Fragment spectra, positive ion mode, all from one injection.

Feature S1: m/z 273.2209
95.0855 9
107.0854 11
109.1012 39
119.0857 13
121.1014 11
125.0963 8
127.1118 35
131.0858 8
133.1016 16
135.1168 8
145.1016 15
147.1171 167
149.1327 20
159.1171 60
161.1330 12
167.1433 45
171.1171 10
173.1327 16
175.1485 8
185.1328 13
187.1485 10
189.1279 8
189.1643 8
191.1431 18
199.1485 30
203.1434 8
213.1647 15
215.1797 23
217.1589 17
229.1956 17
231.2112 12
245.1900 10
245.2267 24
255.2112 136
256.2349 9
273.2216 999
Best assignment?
The ion is C19H29O+. (p = 1.00). RT 18.1 min.
Assigned peaks: 273.2216 = C19H29O+ (precursor); 255.2112 = C19H27+ loss of H2O; 245.2267 = C18H29+ loss of CO; 245.1900 = C17H25O+ loss of C2H4; 231.2112 = C17H27+ loss of C2H2O; 229.1956 = C17H25+ loss of C2H4O; 217.1589 = C15H21O+ loss of C4H8; 215.1797 = C16H23+ loss of C3H6O; 213.1647 = C16H21+ loss of C3H8O; 203.1434 = C14H19O+ loss of C5H10; 199.1485 = C15H19+ loss of C4H10O; 191.1431 = C13H19O+ loss of C6H10; 189.1643 = C14H21+ loss of C5H8O; 189.1279 = C13H17O+ loss of C6H12; 187.1485 = C14H19+ loss of C5H10O; 185.1328 = C14H17+ loss of C5H12O; 175.1485 = C13H19+ loss of C6H10O; 173.1327 = C13H17+; 171.1171 = C13H15+; 167.1433 = C11H19O+; 161.1330 = C12H17+; 159.1171 = C12H15+; 149.1327 = C11H17+; 147.1171 = C11H15+; 145.1016 = C11H13+; 135.1168 = C10H15+; 133.1016 = C10H13+; 131.0858 = C10H11+; 127.1118 = C8H15O+; 125.0963 = C8H13O+; 121.1014 = C9H13+; 119.0857 = C9H11+; 109.1012 = C8H13+; 107.0854 = C8H11+; 95.0855 = C7H11+

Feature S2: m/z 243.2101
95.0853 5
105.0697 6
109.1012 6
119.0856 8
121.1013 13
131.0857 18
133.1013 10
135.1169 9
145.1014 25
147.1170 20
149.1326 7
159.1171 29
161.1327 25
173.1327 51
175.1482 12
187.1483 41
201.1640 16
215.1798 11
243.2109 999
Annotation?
The ion is C18H27+. (p = 1.00). RT 19.5 min.
Chance of each structure: CC(=CCO)C1=CC2=C(CCCC1)CCCC2(C)C as [M+H-H2O]+ (0.06); CC1=CCC2(O)C(C)(C)C3CC1C2(C)CC3=C(C)C as [M+H-H2O]+ (0.04); C=C1C=C2CCC3CCCC2(C3C)C2C1C2(C)C as [M+H]+ (0.03); something else (0.87)
Assigned peaks: 243.2109 = C18H27+ (precursor); 215.1798 = C16H23+ loss of C2H4; 201.1640 = C15H21+ loss of C3H6; 187.1483 = C14H19+ loss of C4H8; 175.1482 = C13H19+ loss of C5H8; 173.1327 = C13H17+ loss of C5H10; 161.1327 = C12H17+ loss of C6H10; 159.1171 = C12H15+ loss of C6H12; 149.1326 = C11H17+ loss of C7H10; 147.1170 = C11H15+ loss of C7H12; 145.1014 = C11H13+ loss of C7H14; 135.1169 = C10H15+; 133.1013 = C10H13+; 131.0857 = C10H11+; 121.1013 = C9H13+; 119.0856 = C9H11+; 109.1012 = C8H13+; 105.0697 = C8H9+; 95.0853 = C7H11+

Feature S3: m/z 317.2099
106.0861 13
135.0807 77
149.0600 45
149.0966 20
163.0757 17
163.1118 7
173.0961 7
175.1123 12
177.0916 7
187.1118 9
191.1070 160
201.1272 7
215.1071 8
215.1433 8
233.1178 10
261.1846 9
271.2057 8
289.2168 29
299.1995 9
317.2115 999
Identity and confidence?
The ion is C20H29O3+. (p = 0.99). RT 20.1 min.
Assigned peaks: 317.2115 = C20H29O3+ (precursor); 299.1995 = C20H27O2+ loss of H2O; 289.2168 = C19H29O2+ loss of CO; 271.2057 = C19H27O+ loss of CH2O2; 261.1846 = C17H25O2+ loss of C3H4O; 233.1178 = C14H17O3+ loss of C6H12; 215.1433 = C15H19O+; 215.1071 = C14H15O2+; 201.1272 = C14H17O+; 191.1070 = C12H15O2+; 187.1118 = C13H15O+; 177.0916 = C11H13O2+; 175.1123 = C12H15O+; 173.0961 = C12H13O+; 163.1118 = C11H15O+; 163.0757 = C10H11O2+; 149.0966 = C10H13O+; 149.0600 = C9H9O2+; 135.0807 = C9H11O+

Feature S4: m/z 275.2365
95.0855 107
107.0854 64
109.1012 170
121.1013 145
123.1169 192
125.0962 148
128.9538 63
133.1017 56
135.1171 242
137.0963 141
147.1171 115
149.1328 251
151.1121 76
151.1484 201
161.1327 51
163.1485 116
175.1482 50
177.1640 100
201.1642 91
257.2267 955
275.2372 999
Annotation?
C19H31O+; most likely C19H30O as [M+H]+. No structure assigned. (p = 0.81). RT 30.2 min.
Assigned peaks: 275.2372 = C19H31O+ (precursor); 257.2267 = C19H29+ loss of H2O; 201.1642 = C15H21+ loss of C4H10O; 177.1640 = C13H21+ loss of C6H10O; 175.1482 = C13H19+; 163.1485 = C12H19+; 161.1327 = C12H17+; 151.1484 = C11H19+; 151.1121 = C10H15O+; 149.1328 = C11H17+; 147.1171 = C11H15+; 137.0963 = C9H13O+; 135.1171 = C10H15+; 133.1017 = C10H13+; 125.0962 = C8H13O+; 123.1169 = C9H15+; 121.1013 = C9H13+; 109.1012 = C8H13+; 107.0854 = C8H11+; 95.0855 = C7H11+

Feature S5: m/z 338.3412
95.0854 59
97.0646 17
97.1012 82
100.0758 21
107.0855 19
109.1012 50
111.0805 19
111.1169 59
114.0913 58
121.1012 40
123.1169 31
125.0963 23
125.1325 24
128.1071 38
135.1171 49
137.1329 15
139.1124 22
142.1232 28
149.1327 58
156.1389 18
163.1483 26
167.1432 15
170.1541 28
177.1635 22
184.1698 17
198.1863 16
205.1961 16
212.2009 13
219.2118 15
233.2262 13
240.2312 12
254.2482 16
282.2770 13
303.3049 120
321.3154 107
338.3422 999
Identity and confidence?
C22H44NO+; most likely C22H43NO as [M+H]+. No structure assigned. Class: Fatty Acyls. (p = 0.97). RT 40.0 min.
Assigned peaks: 338.3422 = C22H44NO+ (precursor); 321.3154 = C22H41O+ loss of NH3; 303.3049 = C22H39+ loss of H2O + NH3; 254.2482 = C16H32NO+ loss of C6H12; 212.2009 = C13H26NO+; 198.1863 = C12H24NO+; 184.1698 = C11H22NO+; 177.1635 = C13H21+; 170.1541 = C10H20NO+; 167.1432 = C11H19O+; 163.1483 = C12H19+; 156.1389 = C9H18NO+; 149.1327 = C11H17+; 142.1232 = C8H16NO+; 139.1124 = C9H15O+; 137.1329 = C10H17+; 135.1171 = C10H15+; 128.1071 = C7H14NO+; 125.1325 = C9H17+; 125.0963 = C8H13O+; 123.1169 = C9H15+; 121.1012 = C9H13+; 114.0913 = C6H12NO+; 111.1169 = C8H15+; 111.0805 = C7H11O+; 109.1012 = C8H13+; 107.0855 = C8H11+; 100.0758 = C5H10NO+; 97.1012 = C7H13+; 97.0646 = C6H9O+; 95.0854 = C7H11+

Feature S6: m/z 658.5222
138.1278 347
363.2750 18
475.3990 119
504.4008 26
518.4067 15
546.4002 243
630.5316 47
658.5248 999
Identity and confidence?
Formula C37H71NO8 ([M+H]+), rings plus double bonds: 3. No structure assigned. RT 40.5 min.
Assigned peaks: 658.5248 = C37H72NO8+ (precursor); 630.5316 = C36H72NO7+ loss of CO; 546.4002 = C29H56NO8+; 518.4067 = C28H56NO7+; 475.3990 = C27H55O6+; 363.2750 = C19H39O6+; 138.1278 = C9H16N+

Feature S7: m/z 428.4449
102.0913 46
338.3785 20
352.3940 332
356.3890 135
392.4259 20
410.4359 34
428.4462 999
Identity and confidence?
The ion is C27H58NO2+. (p = 0.97). RT 46.5 min.
Assigned peaks: 428.4462 = C27H58NO2+ (precursor); 410.4359 = C27H56NO+ loss of H2O; 392.4259 = C27H54N+ loss of 2 H2O; 356.3890 = C23H50NO+ loss of C4H8O; 352.3940 = C24H50N+ loss of C3H8O2; 338.3785 = C23H48N+ loss of C4H10O2; 102.0913 = C5H12NO+

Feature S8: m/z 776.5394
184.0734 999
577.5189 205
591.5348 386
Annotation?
Fragments are those of a phosphatidylserine. Mass fits PS 35:1, C41H78NO10P, as [M+H]+. RT 52.2 min.
Assigned peaks: 591.5348 = C38H71O4+; 577.5189 = C37H69O4+

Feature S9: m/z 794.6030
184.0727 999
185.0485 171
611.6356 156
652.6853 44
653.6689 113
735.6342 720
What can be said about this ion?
[M+H]+ of PC O-38:5, C46H84NO7P (rule-based lipid annotation). Only the total of carbons and double bonds is known. RT 54.5 min.
Assigned peaks: 184.0727 = C5H15NO4P+

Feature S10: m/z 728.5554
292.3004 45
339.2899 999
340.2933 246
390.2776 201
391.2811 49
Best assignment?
C41H79NO7P+; most likely C41H78NO7P as [M+H]+. No structure assigned. Class: Glycerophospholipids. (p = 0.97). RT 57.9 min.
Assigned peaks: 390.2776 = C20H41NO4P+; 339.2899 = C21H39O3+; 292.3004 = C20H38N+

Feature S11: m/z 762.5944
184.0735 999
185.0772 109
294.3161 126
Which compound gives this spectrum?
Level 3: PC 34:0 | C42H84NO8P | [M+H]+. RT 60.2 min.
Assigned peaks: 294.3161 = C20H40N+; 184.0735 = C5H15NO4P+

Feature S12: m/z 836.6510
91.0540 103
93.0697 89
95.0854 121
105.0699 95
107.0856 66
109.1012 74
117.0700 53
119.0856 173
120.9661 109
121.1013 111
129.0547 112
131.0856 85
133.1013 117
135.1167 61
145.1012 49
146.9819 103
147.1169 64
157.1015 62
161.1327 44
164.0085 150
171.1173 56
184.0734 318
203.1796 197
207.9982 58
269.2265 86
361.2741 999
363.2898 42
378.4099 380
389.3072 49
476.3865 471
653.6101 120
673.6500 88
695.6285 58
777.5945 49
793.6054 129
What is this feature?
The ion is C49H91NO7P+. Class: Glycerophospholipids. (p = 0.98). RT 65.5 min.
Assigned peaks: 673.6500 = C45H85O3+; 476.3865 = C26H55NO4P+; 389.3072 = C25H41O3+; 378.4099 = C26H52N+; 363.2898 = C23H39O3+; 361.2741 = C23H37O3+; 269.2265 = C20H29+; 203.1796 = C15H23+; 184.0734 = C5H15NO4P+; 171.1173 = C13H15+; 161.1327 = C12H17+; 157.1015 = C12H13+; 147.1169 = C11H15+; 145.1012 = C11H13+; 135.1167 = C10H15+; 133.1013 = C10H13+; 131.0856 = C10H11+; 129.0547 = C6H9O3+; 121.1013 = C9H13+; 119.0856 = C9H11+; 117.0700 = C9H9+; 109.1012 = C8H13+; 107.0856 = C8H11+; 105.0699 = C8H9+; 95.0854 = C7H11+; 93.0697 = C7H9+; 91.0540 = C7H7+

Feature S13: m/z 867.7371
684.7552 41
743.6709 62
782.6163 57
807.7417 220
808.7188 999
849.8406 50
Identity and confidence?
The ion is C51H99N2O8+. This ion alone may not settle the call. (p = 0.92). RT 67.0 min.

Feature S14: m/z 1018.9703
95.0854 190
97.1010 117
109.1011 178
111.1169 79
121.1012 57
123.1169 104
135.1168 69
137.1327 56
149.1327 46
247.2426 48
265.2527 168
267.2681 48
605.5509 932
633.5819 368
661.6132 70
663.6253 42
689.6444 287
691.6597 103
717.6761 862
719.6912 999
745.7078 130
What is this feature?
[M+NH4]+ of TG 62:1, C65H124O6 (rule-based lipid annotation). RT 74.8 min.
Assigned peaks: 745.7078 = C49H93O4+; 719.6912 = C47H91O4+; 717.6761 = C47H89O4+; 691.6597 = C45H87O4+; 689.6444 = C45H85O4+; 661.6132 = C43H81O4+; 633.5819 = C41H77O4+; 605.5509 = C39H73O4+; 267.2681 = C18H35O+; 265.2527 = C18H33O+; 247.2426 = C18H31+; 149.1327 = C11H17+; 137.1327 = C10H17+; 135.1168 = C10H15+; 123.1169 = C9H15+; 121.1012 = C9H13+; 111.1169 = C8H15+; 109.1011 = C8H13+; 97.1010 = C7H13+; 95.0854 = C7H11+

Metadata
Sample origin: Homo sapiens
Mass spectrometer: LTQ Orbitrap Velos
Time: 7 hours
Treatment: MERS-CoV delta16 mutant infection
Method: lipidomics, positive mode
Material: Calu-3 2B4 cells
Dataset: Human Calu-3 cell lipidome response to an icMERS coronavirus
